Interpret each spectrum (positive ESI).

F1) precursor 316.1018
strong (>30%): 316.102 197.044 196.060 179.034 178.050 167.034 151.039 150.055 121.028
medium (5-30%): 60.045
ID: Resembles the [M+H-2H2O]+ spectrum of N-acetylneuraminate (CC(=O)NC1C(O)CC(O)(C(=O)O)OC1C(O)C(O)CO, m/z 274.0921); the precursor differs by +C2H2O. Ion formula C13H18NO8+. Probably an acetyl group added; the site is not known. The scaffold is a hypothesis. Retention 0.4 min.
Fragment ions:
60.045 C2H6NO+
121.028 C7H5O2+
150.055 C8H8NO2+
151.039 C8H7O3+
167.034 C8H7O4+
178.050 C9H8NO3+
179.034 C9H7O4+
196.060 C9H10NO4+
197.044 C9H9O5+
316.102 C13H18NO8+ precursor

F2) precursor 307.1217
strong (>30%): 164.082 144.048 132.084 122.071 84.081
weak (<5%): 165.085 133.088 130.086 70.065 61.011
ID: Likely formula C14H19N4O2S ([M]+, ion C14H19N4O2S+). Retention 0.4 min.
Chance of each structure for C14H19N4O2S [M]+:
CC(=O)OCCc1sc[n+](Cc2cnc(C)nc2N)c1C, p=23%
CC(=O)Nc1nc(C)ncc1C[n+]1csc(CCO)c1C (in silico), p=13%
CC(=O)Nc1ccc(C[n+]2csc(CCO)c2C)c(N)n1, p=4%
other, p=60%
Fragment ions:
70.065 C4H8N+
84.081 C5H10N+
122.071 C6H8N3+
132.084 C6H14NS+
144.048 C6H10NOS+
164.082 C8H10N3O+

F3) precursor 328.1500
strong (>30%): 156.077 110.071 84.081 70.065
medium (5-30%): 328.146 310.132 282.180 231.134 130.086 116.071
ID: Ion formula probably C14H22N3O6+. Retention 0.5 min.
Fragment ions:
70.065 C4H8N+
84.081 C5H10N+
110.071 C5H8N3+
116.071 C5H10NO2+
130.086 C6H12NO2+
156.077 C6H10N3O2+
231.134 C10H19N2O4+ (C4H3NO2 lost)

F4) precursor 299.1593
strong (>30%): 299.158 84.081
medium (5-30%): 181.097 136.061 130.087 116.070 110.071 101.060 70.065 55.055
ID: The ion is C14H23N2O5+. Retention 0.5 min.
Fragment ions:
55.055 C4H7+
70.065 C4H8N+
84.081 C5H10N+
101.060 C5H9O2+
116.070 C5H10NO2+
130.087 C6H12NO2+
136.061 C4H10NO4+
181.097 C9H13N2O2+
299.158 C14H23N2O5+ precursor

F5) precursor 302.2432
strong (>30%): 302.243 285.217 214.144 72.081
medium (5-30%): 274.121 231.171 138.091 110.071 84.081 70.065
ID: Likely formula C15H31N3O3 ([M+H]+, ion C15H32N3O3+). Retention 0.5 min.
Chance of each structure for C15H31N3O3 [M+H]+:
NCCCCNCCCNC(=O)CCCCCCC(=O)O (in silico), p=17%
NCCCNCCCCNC(=O)CCCCCCC(=O)O (in silico), p=3%
other, p=80%
Fragment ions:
70.065 C4H8N+
72.081 C4H10N+
84.081 C5H10N+
110.071 C5H8N3+
138.091 C8H12NO+
214.144 C11H20NO3+ (C4H12N2 lost)
231.171 C11H23N2O3+ (C4H9N lost)
285.217 C15H29N2O3+ (NH3 lost)
302.243 C15H32N3O3+ precursor

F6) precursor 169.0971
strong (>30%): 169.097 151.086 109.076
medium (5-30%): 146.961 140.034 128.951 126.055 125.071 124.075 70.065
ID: The ion is C8H13N2O2+. Retention 0.5 min.
Fragment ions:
70.065 C4H8N+ (C4H5NO2 lost)
109.076 C6H9N2+ (C2H4O2 lost)
124.075 C7H10NO+ (CH3NO lost)
125.071 C6H9N2O+ (C2H4O lost)
126.055 C6H8NO2+ (C2H5N lost)
151.086 C8H11N2O+ (H2O lost)
169.097 C8H13N2O2+ precursor

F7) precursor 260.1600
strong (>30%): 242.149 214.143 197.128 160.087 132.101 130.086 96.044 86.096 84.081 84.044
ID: Likely formula C11H21N3O4 ([M+H]+, ion C11H22N3O4+). Class: Carboxylic acids and derivatives. Retention 0.6 min.
Fragment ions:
84.044 C4H6NO+
84.081 C5H10N+
86.096 C5H12N+
96.044 C5H6NO+
130.086 C6H12NO2+
132.101 C6H14NO2+
160.087 C9H10N3+
197.128 C10H17N2O2+ (CH5NO2 lost)
242.149 C11H20N3O3+ (H2O lost)

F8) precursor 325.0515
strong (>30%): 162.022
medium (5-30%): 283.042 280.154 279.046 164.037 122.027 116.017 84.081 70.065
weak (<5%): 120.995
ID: Formula C10H16N2O6S2, ion [M+H]+. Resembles N,N'-Diacetyl-L-cystine (CC(=O)NC(CSSCC(NC(C)=O)C(=O)O)C(=O)O) but not peak for peak; possibly an isomer. Compound class: Organic acids and derivatives / Carboxylic acids and derivatives. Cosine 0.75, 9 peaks. Retention 0.6 min.
Fragment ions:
116.017 C4H6NOS+
120.995 C3H5O3S+
122.027 C3H8NO2S+
162.022 C5H8NO3S+
164.037 C5H10NO3S+
279.046 C9H15N2O4S2+ (CH2O2 lost)
283.042 C8H15N2O5S2+ (C2H2O lost)

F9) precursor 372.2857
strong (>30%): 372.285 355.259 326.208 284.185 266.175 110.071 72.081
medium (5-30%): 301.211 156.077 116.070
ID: Ion formula probably C19H38N3O4+. Retention 0.6 min.
Fragment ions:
72.081 C4H10N+
110.071 C5H8N3+
116.070 C5H10NO2+
156.077 C6H10N3O2+
284.185 C15H26NO4+ (C4H12N2 lost)
301.211 C15H29N2O4+ (C4H9N lost)
355.259 C19H35N2O4+ (NH3 lost)
372.285 C19H38N3O4+ precursor

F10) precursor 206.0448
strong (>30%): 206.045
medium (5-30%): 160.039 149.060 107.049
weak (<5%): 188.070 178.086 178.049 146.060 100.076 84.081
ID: Likely formula C10H7NO4 ([M+H]+, ion C10H8NO4+). Retention 0.6 min.
Chance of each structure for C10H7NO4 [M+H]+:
xanthurenic acid, O=C(O)c1cc(O)c2cccc(O)c2n1, p=6%
6-hydroxykynurenic acid, O=C(O)c1cc(=O)c2cc(O)ccc2[nH]1, p=4%
other, p=90%
Fragment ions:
107.049 C7H7O+ (C3HNO3 lost)
160.039 C9H6NO2+ (CH2O2 lost)
178.049 C9H8NO3+ (CO lost)
206.045 C10H8NO4+ precursor

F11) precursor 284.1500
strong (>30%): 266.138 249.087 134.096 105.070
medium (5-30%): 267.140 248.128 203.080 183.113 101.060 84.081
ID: Likely formula C14H21NO5 ([M+H]+, ion C14H22NO5+). Retention 0.6 min.
Fragment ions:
84.081 C5H10N+
101.060 C5H9O2+
105.070 C8H9+
134.096 C9H12N+
248.128 C14H18NO3+ (2 H2O lost)
266.138 C14H20NO4+ (H2O lost)

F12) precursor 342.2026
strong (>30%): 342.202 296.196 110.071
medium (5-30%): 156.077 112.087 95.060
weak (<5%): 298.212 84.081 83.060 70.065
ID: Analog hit: a known compound | CCCCCCCCC(=O)NC(Cc1c[nH]cn1)C(=O)O | [M+H]+ | delta +46.0055 | +CH2O2. That gives C16H27N3O5 ([M+H]+). The link is tentative. Retention 0.7 min.
Fragment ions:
70.065 C4H8N+
83.060 C4H7N2+
84.081 C5H10N+
95.060 C5H7N2+
110.071 C5H8N3+
112.087 C5H10N3+
156.077 C6H10N3O2+
296.196 C15H26N3O3+ (CH2O2 lost)
298.212 C15H28N3O3+ (CO2 lost)
342.202 C16H28N3O5+ precursor

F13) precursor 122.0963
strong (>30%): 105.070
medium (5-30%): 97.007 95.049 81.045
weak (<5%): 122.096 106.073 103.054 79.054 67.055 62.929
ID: The ion is C8H12N+. Class: Benzene and substituted derivatives. Retention 0.7 min.
Fragment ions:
105.070 C8H9+ (NH3 lost)
122.096 C8H12N+ precursor

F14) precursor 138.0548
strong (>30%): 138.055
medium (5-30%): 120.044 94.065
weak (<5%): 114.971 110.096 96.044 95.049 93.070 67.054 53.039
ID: The ion is C7H8NO2+. Retention 0.7 min.
Fragment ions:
53.039 C4H5+ (C3H3NO2 lost)
67.054 C5H7+ (C2HNO2 lost)
94.065 C6H8N+ (CO2 lost)
95.049 C6H7O+ (HNCO lost)
96.044 C5H6NO+ (C2H2O lost)
120.044 C7H6NO+ (H2O lost)
138.055 C7H8NO2+ precursor

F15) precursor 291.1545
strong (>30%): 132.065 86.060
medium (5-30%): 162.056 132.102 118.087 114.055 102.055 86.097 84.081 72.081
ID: Likely formula C12H22N2O6 ([M+H]+, ion C12H23N2O6+). Class: Carboxylic acids and derivatives. Retention 0.7 min.
Chance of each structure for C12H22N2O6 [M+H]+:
CCC(C)C(NC(=O)CNC(C(=O)O)C(C)O)C(=O)O (in silico), p=7%
CC(C)CC(NC(=O)CNC(C(=O)O)C(C)O)C(=O)O (in silico), p=6%
other, p=87%
Fragment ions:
72.081 C4H10N+
84.081 C5H10N+
86.060 C4H8NO+
86.097 C5H12N+
102.055 C4H8NO2+
114.055 C5H8NO2+
118.087 C5H12NO2+
132.065 C5H10NO3+
132.102 C6H14NO2+
162.056 C9H8NO2+

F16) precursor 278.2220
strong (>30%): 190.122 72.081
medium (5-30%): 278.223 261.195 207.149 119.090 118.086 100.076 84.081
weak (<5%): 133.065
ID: Likely formula C16H27N3O ([M+H]+, ion C16H28N3O+). Retention 0.7 min.
Chance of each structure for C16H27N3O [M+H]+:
NCCCCNCCCNC(=O)CCc1ccccc1 (in silico), p=14%
CCc1ccc(C(=O)NCCCNCCCCN)cc1 (in silico), p=5%
NCCCNCCCCNC(=O)CCc1ccccc1 (in silico), p=3%
other, p=78%
Fragment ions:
72.081 C4H10N+
84.081 C5H10N+
100.076 C5H10NO+
133.065 C9H9O+
190.122 C12H16NO+ (C4H12N2 lost)
207.149 C12H19N2O+ (C4H9N lost)
261.195 C16H25N2O+ (NH3 lost)
278.223 C16H28N3O+ precursor

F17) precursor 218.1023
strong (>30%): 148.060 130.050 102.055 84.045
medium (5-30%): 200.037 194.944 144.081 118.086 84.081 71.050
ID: Likely formula C9H15NO5 ([M+H]+, ion C9H16NO5+). Class: Carboxylic acids and derivatives. Retention 0.7 min.
Chance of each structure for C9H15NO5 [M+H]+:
2-(butanoylamino)pentanedioic acid, CCCC(=O)NC(CCC(=O)O)C(=O)O, p=42%
other, p=58%
Fragment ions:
71.050 C4H7O+
84.045 C4H6NO+
84.081 C5H10N+
102.055 C4H8NO2+
118.086 C5H12NO2+
130.050 C5H8NO3+ (C4H8O2 lost)
148.060 C5H10NO4+ (C4H6O lost)

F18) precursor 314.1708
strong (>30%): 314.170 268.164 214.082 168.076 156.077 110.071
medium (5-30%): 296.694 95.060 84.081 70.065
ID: Likely formula C14H23N3O5 ([M+H]+, ion C14H24N3O5+). Class: Carboxylic acids and derivatives. Retention 0.8 min.
Fragment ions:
70.065 C4H8N+
84.081 C5H10N+
95.060 C5H7N2+
110.071 C5H8N3+
156.077 C6H10N3O2+
168.076 C7H10N3O2+
214.082 C8H12N3O4+
314.170 C14H24N3O5+ precursor

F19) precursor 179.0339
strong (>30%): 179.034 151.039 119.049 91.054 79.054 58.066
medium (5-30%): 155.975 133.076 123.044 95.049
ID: The ion is C9H7O4+. Retention 1.0 min.
Fragment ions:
79.054 C6H7+ (C3O4 lost)
91.054 C7H7+ (C2O4 lost)
95.049 C6H7O+ (C3O3 lost)
123.044 C7H7O2+ (C2O2 lost)
151.039 C8H7O3+ (CO lost)
179.034 C9H7O4+ precursor

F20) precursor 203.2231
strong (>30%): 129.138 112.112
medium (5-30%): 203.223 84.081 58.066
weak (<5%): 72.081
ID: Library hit: Spermine; C10H26N4; [M+H]+; NCCCNCCCCNCCCN. Class: Organonitrogen compounds. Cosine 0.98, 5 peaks. Retention 1.0 min.
Fragment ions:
58.066 C3H8N+
72.081 C4H10N+
84.081 C5H10N+
129.138 C7H17N2+ (C3H10N2 lost)
203.223 C10H27N4+ precursor

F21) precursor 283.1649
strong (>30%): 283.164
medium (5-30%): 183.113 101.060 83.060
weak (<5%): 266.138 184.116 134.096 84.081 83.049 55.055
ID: Ion formula probably C14H23N2O4+. Retention 1.0 min.
Chance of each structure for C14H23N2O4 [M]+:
Cc1n(CCCCC(=O)O)cc[n+]1CCCCC(=O)O (in silico), p=16%
other, p=84%
Fragment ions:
55.055 C4H7+
83.049 C5H7O+
83.060 C4H7N2+
84.081 C5H10N+
101.060 C5H9O2+
134.096 C9H12N+
183.113 C9H15N2O2+
266.138 C14H20NO4+ (NH3 lost)
283.164 C14H23N2O4+ precursor

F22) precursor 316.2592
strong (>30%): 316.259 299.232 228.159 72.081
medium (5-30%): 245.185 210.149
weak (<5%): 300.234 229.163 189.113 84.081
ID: Likely formula C16H33N3O3 ([M+H]+, ion C16H34N3O3+). Retention 1.1 min.
Chance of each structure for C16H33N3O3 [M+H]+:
NCCCCNCCCNC(=O)CCCCCCCC(=O)O (in silico), p=14%
NCCCNCCCCNC(=O)CCCCCCCC(=O)O (in silico), p=6%
other, p=80%
Fragment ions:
72.081 C4H10N+
228.159 C12H22NO3+ (C4H12N2 lost)
245.185 C12H25N2O3+ (C4H9N lost)
299.232 C16H31N2O3+ (NH3 lost)
316.259 C16H34N3O3+ precursor

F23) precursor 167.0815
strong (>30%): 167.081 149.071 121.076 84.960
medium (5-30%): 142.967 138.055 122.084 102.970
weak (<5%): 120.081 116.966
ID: Likely formula C8H10N2O2 ([M+H]+, ion C8H11N2O2+). Retention 1.3 min.
Fragment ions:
121.076 C7H9N2+ (CH2O2 lost)
122.084 C7H10N2+•
138.055 C7H8NO2+ (CH3N lost)
149.071 C8H9N2O+ (H2O lost)
167.081 C8H11N2O2+ precursor

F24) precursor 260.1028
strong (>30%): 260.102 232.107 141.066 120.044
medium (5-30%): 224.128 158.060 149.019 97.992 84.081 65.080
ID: Ion formula probably C13H14N3O3+. Retention 1.4 min.
Fragment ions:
84.081 C5H10N+
120.044 C7H6NO+
141.066 C6H9N2O2+
158.060 C10H8NO+
232.107 C12H14N3O2+ (CO lost)
260.102 C13H14N3O3+ precursor

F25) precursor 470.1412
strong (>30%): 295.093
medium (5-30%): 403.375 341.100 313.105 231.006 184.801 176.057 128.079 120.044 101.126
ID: Likely formula C20H19N7O7 ([M+H]+, ion C20H20N7O7+). Class: Carboxylic acids and derivatives. Retention 1.6 min.
Chance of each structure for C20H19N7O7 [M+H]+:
N=c1nc(O)c2nc(CN(C=O)c3ccc(C(=O)NC(CCC(=O)O)C(=O)O)cc3)cnc2[nH]1, p=45%
other, p=55%
Fragment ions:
120.044 C7H6NO+
176.057 C7H6N5O+
313.105 C14H13N6O3+

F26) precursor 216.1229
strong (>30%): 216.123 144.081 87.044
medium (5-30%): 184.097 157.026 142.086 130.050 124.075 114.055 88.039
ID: The ion is C10H18NO4+. Class: Carboxylic acids and derivatives. Retention 1.7 min.
Fragment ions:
87.044 C4H7O2+
88.039 C3H6NO2+
114.055 C5H8NO2+
124.075 C7H10NO+ (C3H8O3 lost)
130.050 C5H8NO3+ (C5H10O lost)
142.086 C7H12NO2+ (C3H6O2 lost)
144.081 C10H10N+ (H8O4 lost)
184.097 C9H14NO3+ (CH4O lost)
216.123 C10H18NO4+ precursor

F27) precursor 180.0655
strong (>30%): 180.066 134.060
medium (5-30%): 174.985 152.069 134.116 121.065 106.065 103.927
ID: Likely formula C9H9NO3 ([M+H]+, ion C9H10NO3+). Retention 1.7 min.
Fragment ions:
106.065 C7H8N+ (C2H2O3 lost)
121.065 C8H9O+ (CHNO2 lost)
134.060 C8H8NO+ (CH2O2 lost)
180.066 C9H10NO3+ precursor

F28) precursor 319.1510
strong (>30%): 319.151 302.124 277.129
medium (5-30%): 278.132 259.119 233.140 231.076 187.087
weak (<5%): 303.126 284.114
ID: Ion formula probably C14H19N6O3+. Retention 1.9 min.
Fragment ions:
187.087 C11H11N2O+
231.076 C12H11N2O3+ (C2H8N4 lost)
233.140 C12H17N4O+ (C2H2N2O2 lost)
259.119 C13H15N4O2+ (CH4N2O lost)
277.129 C13H17N4O3+ (CH2N2 lost)
284.114 C14H14N5O2+ (H2O + NH3 lost)
302.124 C14H16N5O3+ (NH3 lost)
319.151 C14H19N6O3+ precursor

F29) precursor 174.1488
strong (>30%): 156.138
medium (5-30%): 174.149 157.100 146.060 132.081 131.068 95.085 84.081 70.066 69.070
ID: The ion is C9H20NO2+. May be an in-source fragment. Retention 1.9 min.
Fragment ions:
69.070 C5H9+
70.066 C4H8N+
84.081 C5H10N+ (C4H10O2 lost)
95.085 C7H11+ (C2H9NO2 lost)
156.138 C9H18NO+ (H2O lost)
174.149 C9H20NO2+ precursor

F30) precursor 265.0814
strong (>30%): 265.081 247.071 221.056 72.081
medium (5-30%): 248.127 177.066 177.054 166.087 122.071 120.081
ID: Ion formula probably C12H13N2O5+. Retention 1.9 min.
Fragment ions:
120.081 C8H10N+
166.087 C9H12NO2+ (C3HNO3 lost)
177.054 C10H9O3+ (C2H4N2O2 lost)
177.066 C9H9N2O2+ (C3H4O3 lost)
221.056 C10H9N2O4+ (C2H4O lost)
247.071 C12H11N2O4+ (H2O lost)
265.081 C12H13N2O5+ precursor

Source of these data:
Organism or sample type: Mus musculus
Acquired on: Q Exactive
Method: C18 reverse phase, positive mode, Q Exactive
Material: stool
Strain: C57BL/6N
Extract: methanol-water (1:1)
Time: surgery
Latitude and longitude as deposited: 42.06 N, 87.67 W
Sleep: ad libitum
Treatment: BBS (control)
Project: ONR Primary - Stool
Tags: sleep, GNPS, ONR, Stool, Metabolomics
